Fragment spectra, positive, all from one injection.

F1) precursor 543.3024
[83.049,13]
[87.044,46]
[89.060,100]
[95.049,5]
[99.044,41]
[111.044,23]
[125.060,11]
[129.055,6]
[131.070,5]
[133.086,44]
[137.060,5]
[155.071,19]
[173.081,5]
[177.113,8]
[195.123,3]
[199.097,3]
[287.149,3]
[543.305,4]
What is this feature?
Composition C24H47O13+; not identified further. Confidence 0.97. Elutes at 2.7 min.
Fragment ions: 83.049 = C5H7O+; 87.044 = C4H7O2+; 89.060 = C4H9O2+; 95.049 = C6H7O+; 99.044 = C5H7O2+; 111.044 = C6H7O2+; 125.060 = C7H9O2+; 129.055 = C6H9O3+; 131.070 = C6H11O3+; 133.086 = C6H13O3+; 137.060 = C8H9O2+; 155.071 = C8H11O3+; 173.081 = C8H13O4+; 177.113 = C8H17O4+; 543.305 = C24H47O13+ precursor

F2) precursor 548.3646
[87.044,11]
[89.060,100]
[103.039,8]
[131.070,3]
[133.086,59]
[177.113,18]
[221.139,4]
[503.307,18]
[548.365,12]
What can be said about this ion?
C24H54NO12+; most likely C24H50O12 as [M+NH4]+. No structure assigned. Likely class: Organooxygen compounds. Confidence 0.94. Elutes at 2.8 min.
Fragment ions: 87.044 = C4H7O2+; 89.060 = C4H9O2+; 103.039 = C4H7O3+; 133.086 = C6H13O3+; 177.113 = C8H17O4+; 503.307 = C22H47O12+ (C2H7N lost); 548.365 = C24H54NO12+ precursor
Structure candidates for C24H50O12 [M+NH4]+, most likely first: CCOCCOCCOCCOCCOCCOCCOCCOCCOCCOCCOCCO (in silico), p=0.13; none of these, p=0.87

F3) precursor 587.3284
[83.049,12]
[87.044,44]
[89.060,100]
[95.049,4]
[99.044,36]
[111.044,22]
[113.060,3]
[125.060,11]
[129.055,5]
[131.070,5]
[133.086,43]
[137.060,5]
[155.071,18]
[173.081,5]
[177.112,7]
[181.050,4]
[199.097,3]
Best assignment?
Composition C26H51O14+; not identified further. Confidence 0.97. Elutes at 2.8 min.
Fragment ions: 83.049 = C5H7O+; 87.044 = C4H7O2+; 89.060 = C4H9O2+; 95.049 = C6H7O+; 99.044 = C5H7O2+; 111.044 = C6H7O2+; 125.060 = C7H9O2+; 129.055 = C6H9O3+; 131.070 = C6H11O3+; 133.086 = C6H13O3+; 137.060 = C8H9O2+; 155.071 = C8H11O3+; 173.081 = C8H13O4+; 177.112 = C8H17O4+

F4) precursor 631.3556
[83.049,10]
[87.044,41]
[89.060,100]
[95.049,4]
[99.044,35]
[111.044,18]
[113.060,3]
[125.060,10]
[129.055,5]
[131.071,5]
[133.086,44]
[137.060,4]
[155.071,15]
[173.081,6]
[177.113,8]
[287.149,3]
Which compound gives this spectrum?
Composition C28H55O15+; not identified further. Confidence 0.93. Elutes at 2.9 min.
Fragment ions: 83.049 = C5H7O+; 87.044 = C4H7O2+; 89.060 = C4H9O2+; 95.049 = C6H7O+; 99.044 = C5H7O2+; 111.044 = C6H7O2+; 125.060 = C7H9O2+; 129.055 = C6H9O3+; 131.071 = C6H11O3+; 133.086 = C6H13O3+; 137.060 = C8H9O2+; 155.071 = C8H11O3+; 173.081 = C8H13O4+; 177.113 = C8H17O4+

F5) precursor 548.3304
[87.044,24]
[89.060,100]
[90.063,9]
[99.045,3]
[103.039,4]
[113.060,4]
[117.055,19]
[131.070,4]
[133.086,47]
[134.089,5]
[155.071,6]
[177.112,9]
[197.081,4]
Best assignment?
C23H50NO13+; most likely C23H46O13 as [M+NH4]+. No structure assigned. Likely class: Carboxylic acids and derivatives. Confidence 0.96. Elutes at 3.1 min.
Fragment ions: 87.044 = C4H7O2+; 89.060 = C4H9O2+; 113.060 = C6H9O2+; 117.055 = C5H9O3+; 131.070 = C6H11O3+; 133.086 = C6H13O3+; 155.071 = C8H11O3+; 177.112 = C8H17O4+
Structure candidates for C23H46O13 [M+NH4]+, most likely first: O=C(O)CCOCCOCCOCCOCCOCCOCCOCCOCCOCCOCCO, p=0.20; COC(=O)COCCOCCOCCOCCOCCOCCOCCOCCOCCOCCO, p=0.12; O=COCCOCCOCCOCCOCCOCCOCCOCCOCCOCCOCCO (in silico), p=0.11; none of these, p=0.57

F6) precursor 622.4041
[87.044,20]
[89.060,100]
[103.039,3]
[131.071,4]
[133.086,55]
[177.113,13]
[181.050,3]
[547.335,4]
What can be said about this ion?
C27H60NO14+; most likely C27H56O14 as [M+NH4]+. No structure assigned. Likely class: Organooxygen compounds. Confidence 0.95. Elutes at 3.1 min.
Fragment ions: 87.044 = C4H7O2+; 89.060 = C4H9O2+; 133.086 = C6H13O3+; 177.113 = C8H17O4+
Structure candidates for C27H56O14 [M+NH4]+, most likely first: COCCOCCOCCOCCOCCOCCOCCOCCOCCOCCOCCOCCOCCO, p=0.30; CC(O)COCCOCCOCCOCCOCCOCCOCCOCCOCCOCCOCCOCCO (in silico), p=0.04; none of these, p=0.66

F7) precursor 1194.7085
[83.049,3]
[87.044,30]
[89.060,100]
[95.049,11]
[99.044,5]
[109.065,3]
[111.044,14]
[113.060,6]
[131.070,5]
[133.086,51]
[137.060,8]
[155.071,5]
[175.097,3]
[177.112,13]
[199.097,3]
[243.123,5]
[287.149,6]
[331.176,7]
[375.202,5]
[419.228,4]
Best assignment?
C52H108NO28+; most likely C26H52O14 as [2M+NH4]+. No structure assigned. This ion alone may not settle the call. Confidence 0.90. Elutes at 3.3 min.
Fragment ions: 87.044 = C4H7O2+; 89.060 = C4H9O2+; 95.049 = C6H7O+; 99.044 = C5H7O2+; 111.044 = C6H7O2+; 113.060 = C6H9O2+; 131.070 = C6H11O3+; 133.086 = C6H13O3+; 137.060 = C8H9O2+; 155.071 = C8H11O3+; 177.112 = C8H17O4+; 243.123 = C12H19O5+; 287.149 = C14H23O6+; 331.176 = C16H27O7+; 375.202 = C18H31O8+; 419.228 = C20H35O9+

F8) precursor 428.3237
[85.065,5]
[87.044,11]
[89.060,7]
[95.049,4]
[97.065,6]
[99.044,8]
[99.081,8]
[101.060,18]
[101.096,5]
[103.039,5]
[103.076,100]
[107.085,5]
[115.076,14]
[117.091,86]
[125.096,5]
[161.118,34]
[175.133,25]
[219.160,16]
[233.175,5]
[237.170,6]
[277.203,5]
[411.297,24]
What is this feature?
C20H46NO8+; most likely C20H42O8 as [M+NH4]+. No structure assigned. Likely class: Glycerolipids. Confidence 0.95. Elutes at 3.7 min.
Fragment ions: 85.065 = C5H9O+; 87.044 = C4H7O2+; 89.060 = C4H9O2+; 95.049 = C6H7O+; 97.065 = C6H9O+; 99.044 = C5H7O2+; 99.081 = C6H11O+; 101.060 = C5H9O2+; 101.096 = C6H13O+; 103.039 = C4H7O3+; 103.076 = C5H11O2+; 107.085 = C8H11+; 115.076 = C6H11O2+; 117.091 = C6H13O2+; 125.096 = C8H13O+; 161.118 = C8H17O3+; 175.133 = C9H19O3+; 219.160 = C11H23O4+; 233.175 = C12H25O4+; 237.170 = C11H25O5+; 411.297 = C20H43O8+ (NH3 lost)

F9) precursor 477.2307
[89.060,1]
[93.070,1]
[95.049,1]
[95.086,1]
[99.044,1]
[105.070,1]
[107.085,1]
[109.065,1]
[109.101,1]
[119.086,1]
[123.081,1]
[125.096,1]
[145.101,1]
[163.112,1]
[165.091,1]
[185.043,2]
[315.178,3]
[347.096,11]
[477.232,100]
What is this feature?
C20H38NaO11+; most likely C20H38O11 as [M+Na]+. No structure assigned. Likely class: Fatty Acyls. This ion alone may not settle the call. Confidence 0.91. Elutes at 3.7 min.
Fragment ions: 89.060 = C4H9O2+; 93.070 = C7H9+; 95.049 = C6H7O+; 95.086 = C7H11+; 99.044 = C5H7O2+; 105.070 = C8H9+; 107.085 = C8H11+; 109.065 = C7H9O+; 109.101 = C8H13+; 119.086 = C9H11+; 123.081 = C8H11O+; 125.096 = C8H13O+; 145.101 = C11H13+; 163.112 = C11H15O+; 165.091 = C10H13O2+; 185.043 = C6H10NaO5+; 315.178 = C14H28NaO6+; 347.096 = C12H20NaO10+; 477.232 = C20H38NaO11+ precursor

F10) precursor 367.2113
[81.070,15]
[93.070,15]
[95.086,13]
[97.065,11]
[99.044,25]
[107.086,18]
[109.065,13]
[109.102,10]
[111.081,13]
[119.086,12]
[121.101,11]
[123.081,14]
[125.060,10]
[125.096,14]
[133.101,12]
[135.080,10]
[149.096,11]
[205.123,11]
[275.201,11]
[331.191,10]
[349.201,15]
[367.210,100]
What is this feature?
Tentative composition C20H31O6+. Confidence 0.67. Elutes at 3.8 min.
Fragment ions: 81.070 = C6H9+; 93.070 = C7H9+; 95.086 = C7H11+; 97.065 = C6H9O+; 99.044 = C5H7O2+; 107.086 = C8H11+; 109.065 = C7H9O+; 109.102 = C8H13+; 111.081 = C7H11O+; 119.086 = C9H11+; 121.101 = C9H13+; 123.081 = C8H11O+; 125.060 = C7H9O2+; 125.096 = C8H13O+; 133.101 = C10H13+; 135.080 = C9H11O+; 149.096 = C10H13O+; 205.123 = C13H17O2+; 275.201 = C18H27O2+ (C2H4O4 lost); 331.191 = C20H27O4+ (2 H2O lost); 349.201 = C20H29O5+ (H2O lost); 367.210 = C20H31O6+ precursor

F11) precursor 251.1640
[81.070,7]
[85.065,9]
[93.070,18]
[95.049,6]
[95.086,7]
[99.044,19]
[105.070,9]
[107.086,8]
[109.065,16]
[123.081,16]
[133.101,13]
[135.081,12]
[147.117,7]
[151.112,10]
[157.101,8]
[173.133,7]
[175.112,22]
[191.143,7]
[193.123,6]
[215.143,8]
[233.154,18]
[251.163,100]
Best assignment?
No confident match or formula. Elutes at 3.9 min.

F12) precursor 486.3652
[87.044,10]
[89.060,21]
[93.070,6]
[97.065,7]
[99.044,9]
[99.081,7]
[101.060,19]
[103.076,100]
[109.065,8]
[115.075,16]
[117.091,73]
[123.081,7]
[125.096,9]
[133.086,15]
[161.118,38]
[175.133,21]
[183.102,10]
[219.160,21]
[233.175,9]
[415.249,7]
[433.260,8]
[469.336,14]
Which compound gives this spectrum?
C23H52NO9+; most likely C23H48O9 as [M+NH4]+. No structure assigned. Confidence 0.97. Elutes at 4.0 min.
Fragment ions: 87.044 = C4H7O2+; 89.060 = C4H9O2+; 93.070 = C7H9+; 97.065 = C6H9O+; 99.044 = C5H7O2+; 99.081 = C6H11O+; 101.060 = C5H9O2+; 103.076 = C5H11O2+; 109.065 = C7H9O+; 115.075 = C6H11O2+; 117.091 = C6H13O2+; 123.081 = C8H11O+; 125.096 = C8H13O+; 133.086 = C6H13O3+; 161.118 = C8H17O3+; 175.133 = C9H19O3+; 183.102 = C10H15O3+; 219.160 = C11H23O4+; 233.175 = C12H25O4+; 469.336 = C23H49O9+ (NH3 lost)
Structure candidates for C23H48O9 [M+NH4]+, most likely first: CC(O)COC(C)COC(C)COC(C)COC(C)COC(C)COC(C)COCCO (in silico), p=0.06; CC(CO)OCC(C)OCC(C)OCC(C)OCC(C)OCC(C)OCC(C)OCCO (in silico), p=0.05; none of these, p=0.89

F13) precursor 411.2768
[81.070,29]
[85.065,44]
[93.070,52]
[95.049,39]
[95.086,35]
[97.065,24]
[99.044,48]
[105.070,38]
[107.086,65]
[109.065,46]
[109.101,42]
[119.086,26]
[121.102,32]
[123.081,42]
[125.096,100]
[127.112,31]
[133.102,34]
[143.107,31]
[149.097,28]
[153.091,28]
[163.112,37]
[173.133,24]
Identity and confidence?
Tentative composition C23H39O6+. This ion alone may not settle the call. Confidence 0.76. Elutes at 4.1 min.
Fragment ions: 81.070 = C6H9+; 85.065 = C5H9O+; 93.070 = C7H9+; 95.049 = C6H7O+; 95.086 = C7H11+; 97.065 = C6H9O+; 99.044 = C5H7O2+; 105.070 = C8H9+; 107.086 = C8H11+; 109.065 = C7H9O+; 109.101 = C8H13+; 119.086 = C9H11+; 121.102 = C9H13+; 123.081 = C8H11O+; 125.096 = C8H13O+; 127.112 = C8H15O+; 133.102 = C10H13+; 143.107 = C8H15O2+; 149.097 = C10H13O+; 153.091 = C9H13O2+; 163.112 = C11H15O+; 173.133 = C13H17+

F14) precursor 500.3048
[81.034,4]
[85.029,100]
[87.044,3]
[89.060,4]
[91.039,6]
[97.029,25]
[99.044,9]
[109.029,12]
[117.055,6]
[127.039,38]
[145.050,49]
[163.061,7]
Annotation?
C22H46NO11+; most likely C22H42O11 as [M+NH4]+. No structure assigned. Likely class: Fatty Acyls. Confidence 0.99. Elutes at 4.2 min.
Fragment ions: 81.034 = C5H5O+; 85.029 = C4H5O2+; 89.060 = C4H9O2+; 91.039 = C3H7O3+; 97.029 = C5H5O2+; 99.044 = C5H7O2+; 109.029 = C6H5O2+; 117.055 = C5H9O3+; 127.039 = C6H7O3+; 145.050 = C6H9O4+; 163.061 = C6H11O5+
Structure candidates for C22H42O11 [M+NH4]+, most likely first: decyl beta-maltopyranoside, CCCCCCCCCCOC1OC(CO)C(OC2OC(CO)C(O)C(O)C2O)C(O)C1O, p=0.10; CCCCCCCCCCOC1OC(CO)C(O)C(O)C1OC1OC(CO)C(O)C(O)C1O, p=0.07; none of these, p=0.83

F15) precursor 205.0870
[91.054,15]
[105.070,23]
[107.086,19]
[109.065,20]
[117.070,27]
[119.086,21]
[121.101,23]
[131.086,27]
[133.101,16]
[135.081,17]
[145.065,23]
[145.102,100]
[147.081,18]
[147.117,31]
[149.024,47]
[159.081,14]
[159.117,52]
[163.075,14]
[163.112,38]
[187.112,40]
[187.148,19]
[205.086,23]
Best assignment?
Composition C12H13O3+; not identified further. Confidence 1.00. Elutes at 4.3 min.
Fragment ions: 91.054 = C7H7+; 105.070 = C8H9+; 107.086 = C8H11+ (C4H2O3 lost); 109.065 = C7H9O+ (C5H4O2 lost); 117.070 = C9H9+ (C3H4O3 lost); 119.086 = C9H11+ (C3H2O3 lost); 121.101 = C9H13+ (C3O3 lost); 131.086 = C10H11+ (C2H2O3 lost); 133.101 = C10H13+ (C2O3 lost); 135.081 = C9H11O+ (C3H2O2 lost); 145.065 = C10H9O+ (C2H4O2 lost); 147.081 = C10H11O+ (C2H2O2 lost); 149.024 = C8H5O3+ (C4H8 lost); 159.081 = C11H11O+ (CH2O2 lost); 163.075 = C10H11O2+ (C2H2O lost); 205.086 = C12H13O3+ precursor

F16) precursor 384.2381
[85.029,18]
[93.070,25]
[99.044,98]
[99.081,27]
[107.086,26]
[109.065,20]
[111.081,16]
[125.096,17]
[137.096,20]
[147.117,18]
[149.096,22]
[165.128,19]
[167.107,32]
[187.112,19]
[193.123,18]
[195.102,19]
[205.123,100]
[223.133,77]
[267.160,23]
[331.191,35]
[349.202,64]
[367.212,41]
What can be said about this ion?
C20H34NO6+; most likely C20H30O6 as [M+NH4]+. No structure assigned. Confidence 0.95. Elutes at 4.4 min.
Fragment ions: 85.029 = C4H5O2+; 93.070 = C7H9+; 99.044 = C5H7O2+; 99.081 = C6H11O+; 107.086 = C8H11+; 109.065 = C7H9O+; 111.081 = C7H11O+; 125.096 = C8H13O+; 137.096 = C9H13O+; 147.117 = C11H15+; 149.096 = C10H13O+; 165.128 = C11H17O+; 167.107 = C10H15O2+; 187.112 = C13H15O+; 193.123 = C12H17O2+; 195.102 = C11H15O3+; 205.123 = C13H17O2+; 223.133 = C13H19O3+; 267.160 = C15H23O4+; 331.191 = C20H27O4+ (2 H2O + NH3 lost); 349.202 = C20H29O5+ (H2O + NH3 lost); 367.212 = C20H31O6+ (NH3 lost)

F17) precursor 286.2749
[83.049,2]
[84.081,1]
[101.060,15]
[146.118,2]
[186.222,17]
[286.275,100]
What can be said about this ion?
C17H36NO2+; most likely C17H36NO2 as [M]+. No structure assigned. Likely class: Fatty Acyls. Confidence 0.87. Elutes at 4.6 min.
Fragment ions: 83.049 = C5H7O+; 101.060 = C5H9O2+; 146.118 = C7H16NO2+; 186.222 = C12H28N+; 286.275 = C17H36NO2+ precursor
Structure candidates for C17H36NO2 [M]+, most likely first: CCCCCCCCCC[N+](C)(C)CCCCC(=O)O (in silico), p=0.19; none of these, p=0.81

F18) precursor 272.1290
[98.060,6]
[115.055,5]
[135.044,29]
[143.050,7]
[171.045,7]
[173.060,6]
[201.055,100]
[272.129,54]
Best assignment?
Neutral formula C16H17NO3 ([M+H]+); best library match Piperyline, SMILES O=C(C=CC=Cc1ccc2c(c1)OCO2)N1CCCC1. No standard was run, so an isomer is possible. Elutes at 4.6 min.
Fragment ions: 98.060 = C5H8NO+ from *C(=O)N1CCCC1; 115.055 = C9H7+; 135.044 = C8H7O2+; 143.050 = C10H7O+; 171.045 = C11H7O2+; 173.060 = C11H9O2+ from *C=CC=Cc1ccc2c(c1)OCO2; 201.055 = C12H9O3+ from *C(=O)C=CC=Cc1ccc2c(c1)OCO2; 272.129 = C16H18NO3+ precursor

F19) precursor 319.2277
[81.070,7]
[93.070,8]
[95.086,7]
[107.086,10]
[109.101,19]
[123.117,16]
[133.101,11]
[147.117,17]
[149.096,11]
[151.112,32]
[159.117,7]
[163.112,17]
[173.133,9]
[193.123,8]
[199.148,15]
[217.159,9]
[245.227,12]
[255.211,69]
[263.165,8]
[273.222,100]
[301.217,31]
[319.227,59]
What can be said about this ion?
Composition C20H31O3+; not identified further. Confidence 1.00. Elutes at 4.8 min.
Fragment ions: 81.070 = C6H9+; 93.070 = C7H9+; 95.086 = C7H11+; 107.086 = C8H11+; 109.101 = C8H13+; 123.117 = C9H15+; 133.101 = C10H13+; 147.117 = C11H15+; 149.096 = C10H13O+; 151.112 = C10H15O+; 159.117 = C12H15+; 163.112 = C11H15O+; 173.133 = C13H17+; 193.123 = C12H17O2+; 199.148 = C15H19+; 217.159 = C15H21O+; 245.227 = C18H29+ (C2H2O3 lost); 255.211 = C19H27+ (CH2O2 + H2O lost); 263.165 = C16H23O3+ (C4H8 lost); 273.222 = C19H29O+ (CH2O2 lost); 301.217 = C20H29O2+ (H2O lost); 319.227 = C20H31O3+ precursor

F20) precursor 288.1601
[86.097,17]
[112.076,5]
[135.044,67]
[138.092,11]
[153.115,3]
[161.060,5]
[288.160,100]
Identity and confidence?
[M+H]+, C17H21NO3, O=C(C=CCCc1ccc2c(c1)OCO2)N1CCCCC1, Piperanine [level 2] No standard was run, so an isomer is possible. Elutes at 4.9 min.
Fragment ions: 86.097 = C5H12N+ from *N1CCCCC1; 112.076 = C6H10NO+ from *C(=O)N1CCCCC1; 135.044 = C8H7O2+ methylenedioxybenzyl or methoxybenzoyl; 138.092 = C8H12NO+ from *C=CC(=O)N1CCCCC1; 161.060 = C10H9O2+; 288.160 = C17H22NO3+ precursor

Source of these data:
Species named by the depositors: Homo sapiens
MS platform: Q Exactive
This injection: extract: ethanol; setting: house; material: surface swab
Data set: Homechem LCMS data
MassIVE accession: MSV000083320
